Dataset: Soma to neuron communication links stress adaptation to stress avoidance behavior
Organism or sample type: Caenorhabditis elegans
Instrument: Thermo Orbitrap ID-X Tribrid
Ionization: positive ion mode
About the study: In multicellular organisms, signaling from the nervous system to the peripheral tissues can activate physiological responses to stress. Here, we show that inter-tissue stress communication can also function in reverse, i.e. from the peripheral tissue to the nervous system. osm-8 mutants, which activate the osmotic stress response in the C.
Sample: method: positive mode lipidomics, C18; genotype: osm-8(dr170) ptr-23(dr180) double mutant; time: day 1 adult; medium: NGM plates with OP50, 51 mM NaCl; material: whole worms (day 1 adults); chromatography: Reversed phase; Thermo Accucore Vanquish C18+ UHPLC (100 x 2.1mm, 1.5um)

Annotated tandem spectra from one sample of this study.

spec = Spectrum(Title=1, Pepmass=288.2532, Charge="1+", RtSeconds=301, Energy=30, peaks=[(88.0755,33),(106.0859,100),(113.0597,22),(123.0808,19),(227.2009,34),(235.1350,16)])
[M+H]+ of C16H33NO3: Lauryl diethanolamide, CCCCCCCCCCCC(=O)N(CCO)CCO, or an isomer much like it. Class: Fatty Acyls.
Peaks: m/z 227.2009 C14H27O2+ (loss of C2H7NO) | m/z 123.0808 C8H11O+ | m/z 113.0597 C6H9O2+ | m/z 106.0859 C4H12NO2+ | m/z 88.0755 C4H10NO+
Possible structures for C16H33NO3 [M+H]+ (probability): Lauryl diethanolamide, CCCCCCCCCCCC(=O)N(CCO)CCO: 0.15 | none of these: 0.85

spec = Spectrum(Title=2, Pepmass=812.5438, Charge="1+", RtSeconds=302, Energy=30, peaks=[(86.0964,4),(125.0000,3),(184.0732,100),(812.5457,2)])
Ion formula C44H79NO10P+; adduct and structure open.
Peaks: m/z 812.5457 C44H79NO10P+ (precursor) | m/z 184.0732 C5H15NO4P+ | m/z 86.0964 C5H12N+

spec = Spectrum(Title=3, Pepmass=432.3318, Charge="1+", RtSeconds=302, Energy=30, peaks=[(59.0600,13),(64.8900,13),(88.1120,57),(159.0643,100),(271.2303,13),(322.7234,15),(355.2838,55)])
Ion formula C23H46NO6+; adduct and structure open.
Peaks: m/z 355.2838 C21H39O4+ (loss of C2H7NO2) | m/z 159.0643 C7H11O4+

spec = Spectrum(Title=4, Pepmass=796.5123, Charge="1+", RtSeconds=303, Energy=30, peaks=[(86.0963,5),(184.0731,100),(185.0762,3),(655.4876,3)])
Ion formula C43H75NO10P+; adduct and structure open. Class: Glycerophospholipids.
Peaks: m/z 184.0731 C5H15NO4P+ | m/z 86.0963 C5H12N+
Possible structures for C43H75NO10P [M]+ (probability): CCCc1cc(C)c(CCCCCCCCC(=O)OCC(COP(=O)(O)OCC[N+](C)(C)C)OC(=O)CCCCCCCCc2oc(CCC)c(C)c2C)o1 (in silico): 0.06 | CCCc1cc(C)c(CCCCCCCCC(=O)OC(COC(=O)CCCCCCCCc2oc(CCC)c(C)c2C)COP(=O)(O)OCC[N+](C)(C)C)o1 (in silico): 0.05 | none of these: 0.89

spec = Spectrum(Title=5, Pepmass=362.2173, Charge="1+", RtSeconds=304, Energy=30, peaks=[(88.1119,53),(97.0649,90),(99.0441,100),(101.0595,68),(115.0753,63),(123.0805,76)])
Ion formula C17H32NO7+; adduct and structure open.
Peaks: m/z 123.0805 C8H11O+ | m/z 115.0753 C6H11O2+ | m/z 101.0595 C5H9O2+ | m/z 99.0441 C5H7O2+ | m/z 97.0649 C6H9O+

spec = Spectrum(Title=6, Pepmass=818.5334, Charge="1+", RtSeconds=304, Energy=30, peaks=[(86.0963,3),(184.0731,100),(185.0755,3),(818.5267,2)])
Lipid PC 38:8;O (C46H76NO9P, [M+H]+); chains and positions are not fixed.
Peaks: m/z 818.5267 C46H77NO9P+ (precursor) | m/z 184.0731 C5H15NO4P+

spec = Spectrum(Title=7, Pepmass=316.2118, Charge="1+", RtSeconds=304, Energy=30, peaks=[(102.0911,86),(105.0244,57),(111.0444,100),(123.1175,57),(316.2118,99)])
Ion formula C16H30NO5+; adduct and structure open.
Peaks: m/z 316.2118 C16H30NO5+ (precursor) | m/z 123.1175 C9H15+ | m/z 111.0444 C6H7O2+ | m/z 102.0911 C5H12NO+

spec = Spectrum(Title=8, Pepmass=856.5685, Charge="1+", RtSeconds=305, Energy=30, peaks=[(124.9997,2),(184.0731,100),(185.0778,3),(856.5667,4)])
No annotation.

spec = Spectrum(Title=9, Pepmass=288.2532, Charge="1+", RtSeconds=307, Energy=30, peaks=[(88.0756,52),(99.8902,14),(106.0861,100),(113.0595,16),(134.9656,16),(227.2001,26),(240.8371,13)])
[M+H]+ of C16H33NO3: Lauryl diethanolamide, CCCCCCCCCCCC(=O)N(CCO)CCO, or an isomer much like it. Class: Fatty Acyls.
Peaks: m/z 227.2001 C14H27O2+ (loss of C2H7NO) | m/z 113.0595 C6H9O2+ | m/z 106.0861 C4H12NO2+ | m/z 88.0756 C4H10NO+
Possible structures for C16H33NO3 [M+H]+ (probability): Lauryl diethanolamide, CCCCCCCCCCCC(=O)N(CCO)CCO: 0.15 | none of these: 0.85

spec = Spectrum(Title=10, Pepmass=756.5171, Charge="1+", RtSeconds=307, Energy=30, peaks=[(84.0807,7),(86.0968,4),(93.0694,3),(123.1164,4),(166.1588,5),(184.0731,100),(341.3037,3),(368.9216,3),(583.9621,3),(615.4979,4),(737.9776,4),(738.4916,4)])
Ion formula C41H75NO9P+; adduct and structure open. Class: Glycerophospholipids.
Peaks: m/z 615.4979 C39H67O5+ | m/z 184.0731 C5H15NO4P+ | m/z 166.1588 C11H20N+ | m/z 123.1164 C9H15+ | m/z 84.0807 C5H10N+

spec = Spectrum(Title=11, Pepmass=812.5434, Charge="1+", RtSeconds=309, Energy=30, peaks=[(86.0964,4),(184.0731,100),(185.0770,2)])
Ion formula C44H79NO10P+; adduct and structure open. Class: Glycerophospholipids.
Peaks: m/z 184.0731 C5H15NO4P+ | m/z 86.0964 C5H12N+

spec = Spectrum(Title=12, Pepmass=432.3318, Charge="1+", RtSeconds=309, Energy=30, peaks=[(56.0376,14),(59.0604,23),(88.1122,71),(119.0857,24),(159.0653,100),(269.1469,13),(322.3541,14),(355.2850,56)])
Ion formula C23H46NO6+; adduct and structure open.
Peaks: m/z 159.0653 C7H11O4+ | m/z 119.0857 C9H11+

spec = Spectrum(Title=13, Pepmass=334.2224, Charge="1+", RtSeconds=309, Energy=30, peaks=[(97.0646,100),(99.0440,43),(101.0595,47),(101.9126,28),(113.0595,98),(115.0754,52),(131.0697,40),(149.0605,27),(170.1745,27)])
Ion formula C16H32NO6+; adduct and structure open.
Peaks: m/z 131.0697 C6H11O3+ | m/z 115.0754 C6H11O2+ | m/z 113.0595 C6H9O2+ | m/z 101.0595 C5H9O2+ | m/z 99.0440 C5H7O2+ | m/z 97.0646 C6H9O+

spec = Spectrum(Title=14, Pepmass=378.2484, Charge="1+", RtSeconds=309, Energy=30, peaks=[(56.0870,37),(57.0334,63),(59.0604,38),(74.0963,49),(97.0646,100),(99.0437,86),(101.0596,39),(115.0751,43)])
Ion formula C18H36NO7+; adduct and structure open.
Peaks: m/z 115.0751 C6H11O2+ | m/z 101.0596 C5H9O2+ | m/z 99.0437 C5H7O2+ | m/z 97.0646 C6H9O+ | m/z 57.0334 C3H5O+

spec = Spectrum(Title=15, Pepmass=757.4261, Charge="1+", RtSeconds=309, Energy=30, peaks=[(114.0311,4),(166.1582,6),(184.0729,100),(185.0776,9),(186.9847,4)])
No annotation.

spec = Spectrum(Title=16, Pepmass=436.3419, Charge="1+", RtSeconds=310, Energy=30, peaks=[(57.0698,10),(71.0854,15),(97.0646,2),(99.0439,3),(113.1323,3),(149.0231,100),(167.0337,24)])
Likely formula C26H42O4 ([M+NH4]+, ion C26H46NO4+).
Peaks: m/z 167.0337 C8H7O4+ | m/z 149.0231 C8H5O3+ | m/z 71.0854 C5H11+ | m/z 57.0698 C4H9+

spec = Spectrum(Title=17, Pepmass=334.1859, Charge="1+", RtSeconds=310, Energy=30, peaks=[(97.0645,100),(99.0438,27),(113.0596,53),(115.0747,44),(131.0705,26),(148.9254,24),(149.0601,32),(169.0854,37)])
Ion formula C15H28NO7+; adduct and structure open.
Peaks: m/z 169.0854 C9H13O3+ | m/z 149.0601 C9H9O2+ | m/z 131.0705 C6H11O3+ | m/z 115.0747 C6H11O2+ | m/z 113.0596 C6H9O2+ | m/z 99.0438 C5H7O2+ | m/z 97.0645 C6H9O+

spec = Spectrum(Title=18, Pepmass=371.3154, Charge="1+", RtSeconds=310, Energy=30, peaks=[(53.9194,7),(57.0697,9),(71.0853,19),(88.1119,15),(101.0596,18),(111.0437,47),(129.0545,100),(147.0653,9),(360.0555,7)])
Level 2: Di(2-ethylhexyl) adipate | C22H42O4 | [M+H]+ | O=C(CCCCC(=O)OCC(CC)CCCC)OCC(CC)CCCC. (Fatty Acyls).
Peaks: m/z 147.0653 C6H11O4+ | m/z 129.0545 C6H9O3+ | m/z 111.0437 C6H7O2+ | m/z 101.0596 C5H9O2+ | m/z 71.0853 C5H11+ | m/z 57.0697 C4H9+ (*CCCC)

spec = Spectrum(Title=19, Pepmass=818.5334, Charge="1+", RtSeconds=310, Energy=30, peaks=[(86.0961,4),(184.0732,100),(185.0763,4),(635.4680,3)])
Lipid PC 38:8;O (C46H76NO9P, [M+H]+); chains and positions are not fixed.
Peaks: m/z 184.0732 C5H15NO4P+

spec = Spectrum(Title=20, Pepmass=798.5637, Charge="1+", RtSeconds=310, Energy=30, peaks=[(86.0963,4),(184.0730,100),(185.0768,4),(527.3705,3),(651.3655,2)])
Lipid PC 36:4;O (C44H80NO9P, [M+H]+); chains and positions are not fixed.
Peaks: m/z 184.0730 C5H15NO4P+ | m/z 86.0963 C5H12N+

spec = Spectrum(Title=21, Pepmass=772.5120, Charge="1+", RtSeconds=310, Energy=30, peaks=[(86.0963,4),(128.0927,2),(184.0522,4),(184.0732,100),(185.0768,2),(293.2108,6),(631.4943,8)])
Ion formula C41H75NO10P+; adduct and structure open. Class: Glycerophospholipids.
Peaks: m/z 293.2108 C18H29O3+ | m/z 184.0732 C5H15NO4P+

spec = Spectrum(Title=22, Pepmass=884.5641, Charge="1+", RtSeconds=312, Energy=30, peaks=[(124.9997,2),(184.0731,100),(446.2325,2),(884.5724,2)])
Unknown.

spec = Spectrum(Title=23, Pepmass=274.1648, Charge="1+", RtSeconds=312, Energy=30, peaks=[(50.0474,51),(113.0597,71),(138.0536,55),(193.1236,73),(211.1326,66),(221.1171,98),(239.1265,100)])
Likely formula C13H20O5 ([M+NH4]+, ion C13H24NO5+).
Peaks: m/z 239.1265 C13H19O4+ (loss of H2O + NH3) | m/z 221.1171 C13H17O3+ (loss of 2 H2O + NH3) | m/z 211.1326 C12H19O3+ (loss of CH5NO2) | m/z 113.0597 C6H9O2+

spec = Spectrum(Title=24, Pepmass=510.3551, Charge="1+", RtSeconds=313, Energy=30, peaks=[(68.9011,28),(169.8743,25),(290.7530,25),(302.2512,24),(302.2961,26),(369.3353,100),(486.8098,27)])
LPE 20:0, C25H52NO7P, [M+H]+; lysophosphatidylethanolamine by its class-specific fragments. The spectrum gives chain length, not branching or attachment site.
Peaks: m/z 369.3353 C23H45O3+

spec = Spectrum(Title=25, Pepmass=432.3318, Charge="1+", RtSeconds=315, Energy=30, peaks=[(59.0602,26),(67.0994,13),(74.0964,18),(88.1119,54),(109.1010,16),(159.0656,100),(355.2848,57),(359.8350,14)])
Ion formula C23H46NO6+; adduct and structure open.
Peaks: m/z 159.0656 C7H11O4+ | m/z 109.1010 C8H13+

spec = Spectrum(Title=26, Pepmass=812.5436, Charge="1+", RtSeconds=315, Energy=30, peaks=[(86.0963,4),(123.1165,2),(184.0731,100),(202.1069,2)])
Ion formula C44H79NO10P+; adduct and structure open. Class: Glycerophospholipids.
Peaks: m/z 184.0731 C5H15NO4P+

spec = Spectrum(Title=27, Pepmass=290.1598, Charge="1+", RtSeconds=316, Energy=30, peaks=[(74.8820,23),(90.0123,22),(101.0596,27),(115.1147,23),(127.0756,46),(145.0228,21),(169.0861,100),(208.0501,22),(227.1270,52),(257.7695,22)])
Ion formula C13H24NO6+; adduct and structure open.
Peaks: m/z 227.1270 C12H19O4+ (loss of CH5NO2) | m/z 169.0861 C9H13O3+ | m/z 127.0756 C7H11O2+ | m/z 101.0596 C5H9O2+

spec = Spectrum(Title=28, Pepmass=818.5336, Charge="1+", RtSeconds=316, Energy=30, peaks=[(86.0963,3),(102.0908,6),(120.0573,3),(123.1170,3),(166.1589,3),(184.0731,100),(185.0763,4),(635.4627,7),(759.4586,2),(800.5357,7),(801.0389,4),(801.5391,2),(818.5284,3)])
Lipid PC 38:8;O (C46H76NO9P, [M+H]+); chains and positions are not fixed.
Peaks: m/z 818.5284 C46H77NO9P+ (precursor) | m/z 635.4627 C34H68O8P+ | m/z 184.0731 C5H15NO4P+ | m/z 102.0908 C5H12NO+

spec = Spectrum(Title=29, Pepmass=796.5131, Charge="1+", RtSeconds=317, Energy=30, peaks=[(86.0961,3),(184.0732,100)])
Ion formula C43H75NO10P+; adduct and structure open. Class: Glycerophospholipids.
Peaks: m/z 184.0732 C5H15NO4P+
Possible structures for C43H75NO10P [M]+ (probability): CCCc1cc(C)c(CCCCCCCCC(=O)OCC(COP(=O)(O)OCC[N+](C)(C)C)OC(=O)CCCCCCCCc2oc(CCC)c(C)c2C)o1 (in silico): 0.06 | CCCc1cc(C)c(CCCCCCCCC(=O)OC(COC(=O)CCCCCCCCc2oc(CCC)c(C)c2C)COP(=O)(O)OCC[N+](C)(C)C)o1 (in silico): 0.05 | none of these: 0.89

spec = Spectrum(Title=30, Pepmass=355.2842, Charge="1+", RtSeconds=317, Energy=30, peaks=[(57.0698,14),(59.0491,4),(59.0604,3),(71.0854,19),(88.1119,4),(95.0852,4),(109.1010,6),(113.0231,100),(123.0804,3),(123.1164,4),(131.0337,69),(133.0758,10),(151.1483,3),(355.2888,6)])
Likely formula C21H38O4 ([M+H]+, ion C21H39O4+). Class: Fatty Acyls.
Peaks: m/z 131.0337 C5H7O4+ | m/z 123.1164 C9H15+ | m/z 113.0231 C5H5O3+ | m/z 109.1010 C8H13+ | m/z 95.0852 C7H11+ | m/z 71.0854 C5H11+ | m/z 59.0491 C3H7O+ | m/z 57.0698 C4H9+

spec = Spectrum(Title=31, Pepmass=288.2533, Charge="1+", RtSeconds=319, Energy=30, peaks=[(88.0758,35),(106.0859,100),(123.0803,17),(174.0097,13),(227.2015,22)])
[M+H]+ of C16H33NO3: Lauryl diethanolamide, CCCCCCCCCCCC(=O)N(CCO)CCO, or an isomer much like it. Class: Fatty Acyls.
Peaks: m/z 123.0803 C8H11O+ | m/z 106.0859 C4H12NO2+ | m/z 88.0758 C4H10NO+
Possible structures for C16H33NO3 [M+H]+ (probability): Lauryl diethanolamide, CCCCCCCCCCCC(=O)N(CCO)CCO: 0.16 | none of these: 0.84

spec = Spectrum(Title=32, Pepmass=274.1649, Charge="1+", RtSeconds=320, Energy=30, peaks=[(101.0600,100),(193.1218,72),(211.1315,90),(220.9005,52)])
Ion formula C13H24NO5+; adduct and structure open.
Peaks: m/z 211.1315 C12H19O3+ (loss of CH5NO2) | m/z 193.1218 C12H17O2+ (loss of CH7NO3) | m/z 101.0600 C5H9O2+

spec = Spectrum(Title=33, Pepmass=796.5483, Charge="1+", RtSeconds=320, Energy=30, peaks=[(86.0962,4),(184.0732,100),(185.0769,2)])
Likely formula C44H78NO9P ([M+H]+, ion C44H79NO9P+). Class: Glycerophospholipids.
Peaks: m/z 184.0732 C5H15NO4P+ | m/z 86.0962 C5H12N+
